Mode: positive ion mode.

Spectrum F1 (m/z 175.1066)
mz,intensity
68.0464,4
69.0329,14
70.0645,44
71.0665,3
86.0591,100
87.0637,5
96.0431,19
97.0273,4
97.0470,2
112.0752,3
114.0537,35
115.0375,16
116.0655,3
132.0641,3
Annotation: Ion formula C7H15N2O3+; adduct and structure open. (p = 0.98). Eluted at 0.2 min.
Peaks:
- 115.0375 C5H7O3+ loss of C2H8N2
- 114.0537 C5H8NO2+ loss of C2H7NO
- 96.0431 C5H6NO+ loss of C2H9NO2
- 86.0591 C4H8NO+ loss of C3H7NO2
- 70.0645 C4H8N+ loss of C3H7NO3
- 69.0329 C4H5O+ loss of C3H10N2O2

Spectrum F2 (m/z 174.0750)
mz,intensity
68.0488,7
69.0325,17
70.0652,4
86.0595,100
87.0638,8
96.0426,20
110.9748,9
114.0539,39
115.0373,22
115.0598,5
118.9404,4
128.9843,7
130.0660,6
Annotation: Likely formula C7H11NO4 ([M+H]+, ion C7H12NO4+). (p = 0.91). Eluted at 0.3 min.
Peaks:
- 115.0373 C5H7O3+ loss of C2H5NO
- 114.0539 C5H8NO2+ loss of C2H4O2
- 96.0426 C5H6NO+ loss of C2H6O3
- 86.0595 C4H8NO+ loss of C3H4O3
- 70.0652 C4H8N+ loss of C3H4O4
- 69.0325 C4H5O+ loss of C3H7NO3
- 68.0488 C4H6N+ loss of C3H6O4

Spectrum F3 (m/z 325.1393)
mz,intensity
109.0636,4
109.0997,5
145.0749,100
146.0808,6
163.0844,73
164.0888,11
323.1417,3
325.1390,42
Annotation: Likely formula C15H20N2O6 ([M+H]+, ion C15H21N2O6+). Likely class: Organooxygen compounds. (p = 0.98). Eluted at 0.4 min.
Peaks:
- 325.1390 C15H21N2O6+ precursor
- 163.0844 C9H11N2O+ loss of C6H10O5
- 145.0749 C9H9N2+ loss of C6H12O6
- 109.0997 C8H13+
- 109.0636 C7H9O+
Candidates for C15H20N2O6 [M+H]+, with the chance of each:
- Cc1ccc2nc(COC3OC(CO)C(O)C(O)C3O)[nH]c2c1 (in silico): 0.14
- something else: 0.86

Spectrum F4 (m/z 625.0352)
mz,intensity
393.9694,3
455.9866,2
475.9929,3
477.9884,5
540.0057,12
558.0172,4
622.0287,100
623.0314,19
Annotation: No annotation. Eluted at 1.7 min.

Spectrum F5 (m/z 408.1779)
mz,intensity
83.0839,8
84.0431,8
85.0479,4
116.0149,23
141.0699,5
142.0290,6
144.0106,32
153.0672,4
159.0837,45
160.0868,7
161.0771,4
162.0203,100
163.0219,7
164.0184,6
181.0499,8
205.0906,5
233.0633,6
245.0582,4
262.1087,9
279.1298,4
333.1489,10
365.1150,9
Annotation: Likely formula C16H29N3O7S ([M+H]+, ion C16H30N3O7S+). Likely class: Carboxylic acids and derivatives. (p = 0.96). Eluted at 2.9 min.
Peaks:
- 262.1087 C11H20NO4S+ loss of C5H10N2O3
- 164.0184 C4H6NO6+
- 162.0203 C5H8NO3S+
- 159.0837 C8H15OS+
- 144.0106 C5H6NO2S+
- 141.0699 C11H9+
- 116.0149 C4H6NOS+
- 84.0431 C4H6NO+
- 83.0839 C6H11+
Candidates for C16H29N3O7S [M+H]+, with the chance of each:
- CCCC(CCO)SCC(NC(=O)CCC(N)C(=O)O)C(=O)NCC(=O)O: 0.30
- something else: 0.70

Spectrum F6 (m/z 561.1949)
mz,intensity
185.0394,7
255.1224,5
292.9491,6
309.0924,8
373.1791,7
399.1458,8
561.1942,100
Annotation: Ion formula C26H34NaO12+; adduct and structure open. (p = 0.92). Eluted at 2.9 min.
Peaks:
- 561.1942 C26H34NaO12+ precursor
- 255.1224 C13H19O5+
- 185.0394 C6H10NaO5+
Candidates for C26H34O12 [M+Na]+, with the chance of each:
- Diosbulbinoside F, COC(=O)C1CC(O)CC2C1=C(OC1OC(CO)C(O)C(O)C1O)CC1C(=O)OC(c3ccoc3)CC12C: 0.13
- COc1cc(C(O)C2COC(c3ccc(OC4OC(CO)C(O)C(O)C4O)c(OC)c3)C2CO)ccc1O: 0.09
- something else: 0.78

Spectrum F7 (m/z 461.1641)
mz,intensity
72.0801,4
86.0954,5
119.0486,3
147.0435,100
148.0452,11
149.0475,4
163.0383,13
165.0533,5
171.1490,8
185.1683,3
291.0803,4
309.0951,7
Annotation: Likely formula C20H28O12 ([M+H]+, ion C20H29O12+). Likely class: Fatty Acyls. (p = 0.98). Eluted at 3.1 min.
Peaks:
- 309.0951 C15H17O7+ loss of C5H12O5
- 165.0533 C9H9O3+
- 163.0383 C9H7O3+
- 147.0435 C9H7O2+
Candidates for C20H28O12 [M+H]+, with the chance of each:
- O=C(C=Cc1ccc(O)cc1)OCC1OC(OCC(O)C(O)C(O)CO)C(O)C(O)C1O (in silico): 0.21
- something else: 0.79

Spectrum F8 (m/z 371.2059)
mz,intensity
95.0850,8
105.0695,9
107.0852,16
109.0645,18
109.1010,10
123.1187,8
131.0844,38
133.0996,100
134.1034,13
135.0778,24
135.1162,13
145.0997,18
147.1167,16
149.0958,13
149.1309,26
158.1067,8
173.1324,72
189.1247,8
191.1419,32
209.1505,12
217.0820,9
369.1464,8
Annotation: Ion formula C19H31O7+; adduct and structure open. Likely class: Prenol lipids. (p = 1.00). Eluted at 3.3 min.
Peaks:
- 209.1505 C13H21O2+ loss of C6H10O5
- 191.1419 C13H19O+ loss of C6H12O6
- 189.1247 C13H17O+ loss of C6H14O6
- 173.1324 C13H17+ loss of C6H14O7
- 149.1309 C11H17+
- 149.0958 C10H13O+
- 147.1167 C11H15+
- 145.0997 C11H13+
- 135.1162 C10H15+
- 135.0778 C9H11O+
- 133.0996 C10H13+
- 131.0844 C10H11+
- 109.1010 C8H13+
- 109.0645 C7H9O+
- 107.0852 C8H11+
- 105.0695 C8H9+
- 95.0850 C7H11+

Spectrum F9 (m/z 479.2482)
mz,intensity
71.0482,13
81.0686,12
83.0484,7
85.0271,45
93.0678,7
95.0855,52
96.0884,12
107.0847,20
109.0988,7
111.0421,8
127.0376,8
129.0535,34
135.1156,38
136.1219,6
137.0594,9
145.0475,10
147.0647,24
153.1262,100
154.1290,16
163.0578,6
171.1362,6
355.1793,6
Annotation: Likely formula C22H38O11 ([M+H]+, ion C22H39O11+). (p = 0.70). Eluted at 3.5 min.
Peaks:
- 171.1362 C10H19O2+
- 163.0578 C6H11O5+
- 153.1262 C10H17O+
- 147.0647 C6H11O4+
- 145.0475 C6H9O4+
- 135.1156 C10H15+
- 129.0535 C6H9O3+
- 127.0376 C6H7O3+
- 111.0421 C6H7O2+
- 109.0988 C8H13+
- 107.0847 C8H11+
- 95.0855 C7H11+
- 93.0678 C7H9+
- 85.0271 C4H5O2+
- 83.0484 C5H7O+
- 81.0686 C6H9+
- 71.0482 C4H7O+

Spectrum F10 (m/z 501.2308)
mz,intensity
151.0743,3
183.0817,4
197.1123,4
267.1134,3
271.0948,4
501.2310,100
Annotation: Ion formula C22H38NaO11+; adduct and structure open. This ion alone may not settle the call. (p = 0.97). Eluted at 3.5 min.
Peaks:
- 501.2310 C22H38NaO11+ precursor
- 197.1123 C9H18NaO3+
- 151.0743 C9H11O2+

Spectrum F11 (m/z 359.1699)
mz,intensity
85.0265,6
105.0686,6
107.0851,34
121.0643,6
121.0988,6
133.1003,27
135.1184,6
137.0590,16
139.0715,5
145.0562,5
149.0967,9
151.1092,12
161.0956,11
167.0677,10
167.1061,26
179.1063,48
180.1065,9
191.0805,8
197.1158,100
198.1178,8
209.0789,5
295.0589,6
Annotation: Likely formula C17H26O8 ([M+H]+, ion C17H27O8+). (p = 0.95). Eluted at 3.5 min.
Peaks:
- 197.1158 C11H17O3+ loss of C6H10O5
- 179.1063 C11H15O2+ loss of C6H12O6
- 167.1061 C10H15O2+ loss of C7H12O6
- 167.0677 C9H11O3+ loss of C8H16O5
- 161.0956 C11H13O+ loss of C6H14O7
- 151.1092 C10H15O+
- 133.1003 C10H13+
- 121.0988 C9H13+
- 121.0643 C8H9O+
- 107.0851 C8H11+
- 105.0686 C8H9+
- 85.0265 C4H5O2+

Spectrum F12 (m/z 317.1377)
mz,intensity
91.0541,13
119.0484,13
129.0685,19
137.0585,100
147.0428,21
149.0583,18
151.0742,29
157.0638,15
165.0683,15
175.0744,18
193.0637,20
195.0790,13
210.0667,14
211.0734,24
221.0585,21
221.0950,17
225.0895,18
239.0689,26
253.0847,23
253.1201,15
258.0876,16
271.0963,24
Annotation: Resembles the [M+H-H2O]+ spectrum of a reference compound (CC(=O)OC1CCC(C)C2(C)C(OC(C)=O)c3c(C)coc3C(=O)C12, m/z 331.1540); the precursor differs by -CH2. Ion formula C18H21O5+. The link is tentative. Eluted at 3.5 min.
Peaks:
- 271.0963 C16H15O4+ loss of C2H6O
- 253.1201 C17H17O2+ loss of CH2O2 + H2O
- 253.0847 C16H13O3+ loss of C2H8O2
- 239.0689 C15H11O3+ loss of C3H10O2
- 225.0895 C15H13O2+ loss of C3H8O3
- 221.0950 C16H13O+ loss of C2H8O4
- 221.0585 C15H9O2+ loss of C3H12O3
- 211.0734 C14H11O2+ loss of C4H10O3
- 195.0790 C14H11O+ loss of C4H10O4
- 175.0744 C11H11O2+ loss of C7H10O3
- 165.0683 C13H9+ loss of C5H12O5
- 157.0638 C11H9O+ loss of C7H12O4
- 151.0742 C9H11O2+ loss of C9H10O3
- 149.0583 C9H9O2+ loss of C9H12O3
- 147.0428 C9H7O2+ loss of C9H14O3
- 129.0685 C10H9+ loss of C8H12O5
- 119.0484 C8H7O+ loss of C10H14O4
- 91.0541 C7H7+

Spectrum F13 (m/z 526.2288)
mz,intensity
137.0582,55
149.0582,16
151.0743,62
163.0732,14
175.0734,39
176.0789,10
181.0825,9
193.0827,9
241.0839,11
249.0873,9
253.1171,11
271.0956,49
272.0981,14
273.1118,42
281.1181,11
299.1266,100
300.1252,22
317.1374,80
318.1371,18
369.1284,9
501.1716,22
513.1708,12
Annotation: Ion formula C25H36NO11+; adduct and structure open. Likely class: 2-arylbenzofuran flavonoids. (p = 1.00). Eluted at 3.5 min.
Peaks:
- 318.1371 C10H24NO10+
- 317.1374 C18H21O5+
- 300.1252 C10H22NO9+
- 299.1266 C18H19O4+
- 273.1118 C16H17O4+
- 271.0956 C16H15O4+
- 253.1171 C17H17O2+
- 249.0873 C17H13O2+
- 241.0839 C15H13O3+
- 193.0827 C11H13O3+
- 181.0825 C10H13O3+
- 175.0734 C11H11O2+
- 163.0732 C10H11O2+
- 151.0743 C9H11O2+
- 149.0582 C9H9O2+

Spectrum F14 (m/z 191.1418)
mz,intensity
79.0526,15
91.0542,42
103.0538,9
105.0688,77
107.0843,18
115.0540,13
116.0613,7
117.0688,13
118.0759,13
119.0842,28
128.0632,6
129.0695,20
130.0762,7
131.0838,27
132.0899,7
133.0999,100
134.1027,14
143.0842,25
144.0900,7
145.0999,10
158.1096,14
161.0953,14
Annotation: Ion formula C13H19O+; adduct and structure open. (p = 1.00). Eluted at 3.6 min.
Peaks:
- 161.0953 C11H13O+ loss of C2H6
- 145.0999 C11H13+ loss of C2H6O
- 143.0842 C11H11+ loss of C2H8O
- 133.0999 C10H13+ loss of C3H6O
- 131.0838 C10H11+ loss of C3H8O
- 129.0695 C10H9+ loss of C3H10O
- 119.0842 C9H11+ loss of C4H8O
- 117.0688 C9H9+ loss of C4H10O
- 107.0843 C8H11+ loss of C5H8O
- 105.0688 C8H9+ loss of C5H10O
- 103.0538 C8H7+ loss of C5H12O
- 91.0542 C7H7+ loss of C6H12O
- 79.0526 C6H7+ loss of C7H12O

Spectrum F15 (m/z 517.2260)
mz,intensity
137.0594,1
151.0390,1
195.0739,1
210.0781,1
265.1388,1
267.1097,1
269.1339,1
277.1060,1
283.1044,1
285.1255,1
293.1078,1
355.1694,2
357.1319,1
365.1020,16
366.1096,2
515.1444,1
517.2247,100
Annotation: Likely formula C22H38O12 ([M+Na]+, ion C22H38NaO12+). (p = 0.91). Eluted at 3.7 min.
Peaks:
- 517.2247 C22H38NaO12+ precursor
- 357.1319 C13H25O11+ loss of C9H13NaO
- 355.1694 C16H28NaO7+ loss of C6H10O5
- 285.1255 C12H22NaO6+
- 277.1060 C15H17O5+
- 151.0390 C8H7O3+

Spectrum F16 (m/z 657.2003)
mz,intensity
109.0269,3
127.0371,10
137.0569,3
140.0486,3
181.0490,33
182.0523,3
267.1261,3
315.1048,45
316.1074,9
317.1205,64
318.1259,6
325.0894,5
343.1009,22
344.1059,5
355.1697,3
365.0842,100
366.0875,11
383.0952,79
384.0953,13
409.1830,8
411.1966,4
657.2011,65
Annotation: Likely formula C27H38O17 ([M+Na]+, ion C27H38NaO17+). (p = 0.91). Eluted at 3.7 min.
Peaks:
- 657.2011 C27H38NaO17+ precursor
- 181.0490 C9H9O4+

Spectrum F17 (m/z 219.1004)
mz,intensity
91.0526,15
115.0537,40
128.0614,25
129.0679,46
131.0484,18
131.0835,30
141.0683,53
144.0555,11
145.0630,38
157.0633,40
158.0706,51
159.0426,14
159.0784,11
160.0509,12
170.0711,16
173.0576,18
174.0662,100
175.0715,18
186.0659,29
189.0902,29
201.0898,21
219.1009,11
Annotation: Ion formula C13H15O3+; adduct and structure open. (p = 1.00). Eluted at 3.8 min.
Peaks:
- 219.1009 C13H15O3+ precursor
- 201.0898 C13H13O2+ loss of H2O
- 189.0902 C12H13O2+ loss of CH2O
- 173.0576 C11H9O2+ loss of C2H6O
- 159.0784 C11H11O+ loss of C2H4O2
- 159.0426 C10H7O2+ loss of C3H8O
- 157.0633 C11H9O+ loss of C2H6O2
- 145.0630 C10H9O+ loss of C3H6O2
- 141.0683 C11H9+ loss of C2H6O3
- 131.0835 C10H11+ loss of C3H4O3
- 131.0484 C9H7O+ loss of C4H8O2
- 129.0679 C10H9+ loss of C3H6O3
- 115.0537 C9H7+ loss of C4H8O3
- 91.0526 C7H7+ loss of C6H8O3
Candidates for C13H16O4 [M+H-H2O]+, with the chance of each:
- COc1cc(C2OCC3COCC32)ccc1O: 0.23
- COc1ccc(C2OCC3COCC32)cc1O: 0.09
- COc1cc(C23COCC2COC3)ccc1O: 0.04
- something else: 0.64

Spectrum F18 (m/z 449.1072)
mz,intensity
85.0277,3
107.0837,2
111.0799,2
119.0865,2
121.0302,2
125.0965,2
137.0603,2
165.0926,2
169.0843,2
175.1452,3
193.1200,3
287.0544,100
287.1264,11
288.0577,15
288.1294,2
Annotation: Ion formula C21H21O11+; adduct and structure open. Likely class: Flavonoids. (p = 0.97). Eluted at 3.9 min.
Peaks:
- 287.1264 C17H19O4+ loss of C4H2O7
- 287.0544 C15H11O6+ loss of C6H10O5

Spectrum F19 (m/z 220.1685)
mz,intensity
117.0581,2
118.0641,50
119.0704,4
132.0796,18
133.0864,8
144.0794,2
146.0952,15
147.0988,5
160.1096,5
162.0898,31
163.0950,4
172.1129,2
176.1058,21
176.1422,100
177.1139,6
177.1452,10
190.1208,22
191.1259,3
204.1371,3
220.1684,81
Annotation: Likely formula C14H21NO ([M+H]+, ion C14H22NO+). (p = 0.97). Eluted at 3.9 min.
Peaks:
- 220.1684 C14H22NO+ precursor
- 190.1208 C12H16NO+ loss of C2H6
- 176.1422 C12H18N+ loss of C2H4O
- 176.1058 C11H14NO+ loss of C3H8
- 162.0898 C10H12NO+ loss of C4H10
- 160.1096 C11H14N+ loss of C3H8O
- 146.0952 C10H12N+ loss of C4H10O
- 132.0796 C9H10N+ loss of C5H12O
- 118.0641 C8H8N+ loss of C6H14O
Candidates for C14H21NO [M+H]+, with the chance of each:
- 4-(4-butylphenyl)morpholine, CCCCc1ccc(N2CCOCC2)cc1: 0.14
- 4-[4-(2-methylpropyl)phenyl]morpholine, CC(C)Cc1ccc(N2CCOCC2)cc1: 0.05
- 4-[3-(2-methylpropyl)phenyl]morpholine, CC(C)Cc1cccc(N2CCOCC2)c1: 0.04
- something else: 0.77

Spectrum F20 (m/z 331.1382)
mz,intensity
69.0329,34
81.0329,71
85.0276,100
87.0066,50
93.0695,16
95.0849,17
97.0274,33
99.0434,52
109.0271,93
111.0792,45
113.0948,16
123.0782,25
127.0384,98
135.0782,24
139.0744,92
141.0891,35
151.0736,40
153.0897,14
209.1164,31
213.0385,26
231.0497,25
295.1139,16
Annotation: Ion formula C15H23O8+; adduct and structure open. (p = 0.99). Eluted at 4.0 min.
Peaks:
- 295.1139 C15H19O6+ loss of 2 H2O
- 231.0497 C9H11O7+ loss of C6H12O
- 213.0385 C9H9O6+ loss of C6H14O2
- 209.1164 C12H17O3+ loss of C3H6O5
- 153.0897 C9H13O2+ loss of C6H10O6
- 151.0736 C9H11O2+ loss of C6H12O6
- 141.0891 C8H13O2+ loss of C7H10O6
- 139.0744 C8H11O2+ loss of C7H12O6
- 135.0782 C9H11O+ loss of C6H12O7
- 127.0384 C6H7O3+
- 123.0782 C8H11O+
- 113.0948 C7H13O+
- 111.0792 C7H11O+
- 109.0271 C6H5O2+
- 99.0434 C5H7O2+
- 97.0274 C5H5O2+
- 95.0849 C7H11+
- 93.0695 C7H9+
- 87.0066 C3H3O3+
- 85.0276 C4H5O2+
- 81.0329 C5H5O+
- 69.0329 C4H5O+

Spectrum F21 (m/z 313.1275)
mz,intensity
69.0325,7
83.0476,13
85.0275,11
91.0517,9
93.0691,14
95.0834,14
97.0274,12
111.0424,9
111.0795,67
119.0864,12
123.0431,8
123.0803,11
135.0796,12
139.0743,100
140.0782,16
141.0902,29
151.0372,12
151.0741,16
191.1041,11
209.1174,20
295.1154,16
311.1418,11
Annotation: Ion formula C15H21O7+; adduct and structure open. (p = 0.99). Eluted at 4.0 min.
Peaks:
- 295.1154 C15H19O6+ loss of H2O
- 209.1174 C12H17O3+ loss of C3H4O4
- 191.1041 C12H15O2+ loss of C3H6O5
- 151.0741 C9H11O2+ loss of C6H10O5
- 151.0372 C8H7O3+ loss of C7H14O4
- 141.0902 C8H13O2+ loss of C7H8O5
- 139.0743 C8H11O2+ loss of C7H10O5
- 135.0796 C9H11O+ loss of C6H10O6
- 123.0803 C8H11O+ loss of C7H10O6
- 111.0795 C7H11O+
- 111.0424 C6H7O2+
- 97.0274 C5H5O2+
- 95.0834 C7H11+
- 93.0691 C7H9+
- 91.0517 C7H7+
- 85.0275 C4H5O2+
- 83.0476 C5H7O+
- 69.0325 C4H5O+

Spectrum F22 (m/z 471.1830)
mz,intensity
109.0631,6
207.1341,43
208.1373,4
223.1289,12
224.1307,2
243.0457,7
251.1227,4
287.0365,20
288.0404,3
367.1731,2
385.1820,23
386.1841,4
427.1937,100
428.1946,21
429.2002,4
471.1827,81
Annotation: Likely formula C20H32O11 ([M+Na]+, ion C20H32NaO11+). (p = 0.93). Eluted at 4.0 min.
Peaks:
- 471.1827 C20H32NaO11+ precursor
- 427.1937 C19H32NaO9+ loss of CO2

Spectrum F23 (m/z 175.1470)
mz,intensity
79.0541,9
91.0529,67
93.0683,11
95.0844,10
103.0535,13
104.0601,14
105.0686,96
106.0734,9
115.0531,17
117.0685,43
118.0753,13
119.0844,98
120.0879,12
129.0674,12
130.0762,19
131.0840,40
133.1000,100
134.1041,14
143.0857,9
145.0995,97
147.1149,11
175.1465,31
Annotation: Ion formula C13H19+; adduct and structure open. (p = 0.99). Eluted at 4.2 min.
Peaks:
- 175.1465 C13H19+ precursor
- 147.1149 C11H15+ loss of C2H4
- 145.0995 C11H13+ loss of C2H6
- 133.1000 C10H13+ loss of C3H6
- 131.0840 C10H11+ loss of C3H8
- 119.0844 C9H11+ loss of C4H8
- 117.0685 C9H9+ loss of C4H10
- 105.0686 C8H9+ loss of C5H10
- 103.0535 C8H7+ loss of C5H12
- 95.0844 C7H11+ loss of C6H8
- 93.0683 C7H9+ loss of C6H10
- 91.0529 C7H7+ loss of C6H12
- 79.0541 C6H7+ loss of C7H12

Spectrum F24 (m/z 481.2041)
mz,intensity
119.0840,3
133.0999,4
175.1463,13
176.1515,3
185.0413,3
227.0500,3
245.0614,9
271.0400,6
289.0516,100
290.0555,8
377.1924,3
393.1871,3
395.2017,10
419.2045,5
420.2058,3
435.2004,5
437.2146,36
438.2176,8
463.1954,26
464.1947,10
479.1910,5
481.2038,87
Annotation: Likely formula C22H34O10 ([M+Na]+, ion C22H34NaO10+). (p = 0.95). Eluted at 4.2 min.
Peaks:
- 481.2038 C22H34NaO10+ precursor
- 437.2146 C21H34NaO8+ loss of CO2
- 419.2045 C21H32NaO7+ loss of CH2O3
- 395.2017 C19H32NaO7+ loss of C3H2O3
- 175.1463 C13H19+
- 133.0999 C10H13+
Candidates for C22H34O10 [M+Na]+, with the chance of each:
- CC1=CC(O)CC(C)(C)C1C=CC(C)OC1OC(COC(=O)CC(=O)O)C(O)C(O)C1O (in silico): 0.10
- CC1=C(C=CC(C)O)C(C)(C)CC(OC2OC(COC(=O)CC(=O)O)C(O)C(O)C2O)C1 (in silico): 0.04
- something else: 0.86

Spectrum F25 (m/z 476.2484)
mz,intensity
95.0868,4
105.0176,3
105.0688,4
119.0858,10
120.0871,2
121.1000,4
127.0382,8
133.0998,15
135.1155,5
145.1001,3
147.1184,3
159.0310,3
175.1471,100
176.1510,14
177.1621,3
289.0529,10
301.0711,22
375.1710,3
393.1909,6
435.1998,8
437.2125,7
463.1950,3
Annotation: Likely formula C22H34O10 ([M+NH4]+, ion C22H38NO10+). This ion alone may not settle the call. (p = 0.93). Eluted at 4.2 min.
Peaks:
- 393.1909 C21H29O7+ loss of CH9NO3
- 289.0529 C11H13O9+ loss of C11H25NO
- 175.1471 C13H19+
- 135.1155 C10H15+
- 133.0998 C10H13+
- 127.0382 C6H7O3+
- 121.1000 C9H13+
- 119.0858 C9H11+
- 105.0688 C8H9+

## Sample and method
Source given for the study: food metagenome
Instrument: maXis
Study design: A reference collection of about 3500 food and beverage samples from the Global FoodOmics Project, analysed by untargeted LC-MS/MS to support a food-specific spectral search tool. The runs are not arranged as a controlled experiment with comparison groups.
Extract: ethanol
Material: food and beverage
Method: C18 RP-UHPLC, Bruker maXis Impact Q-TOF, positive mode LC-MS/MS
Data set: Global Foodomics dataset 3500
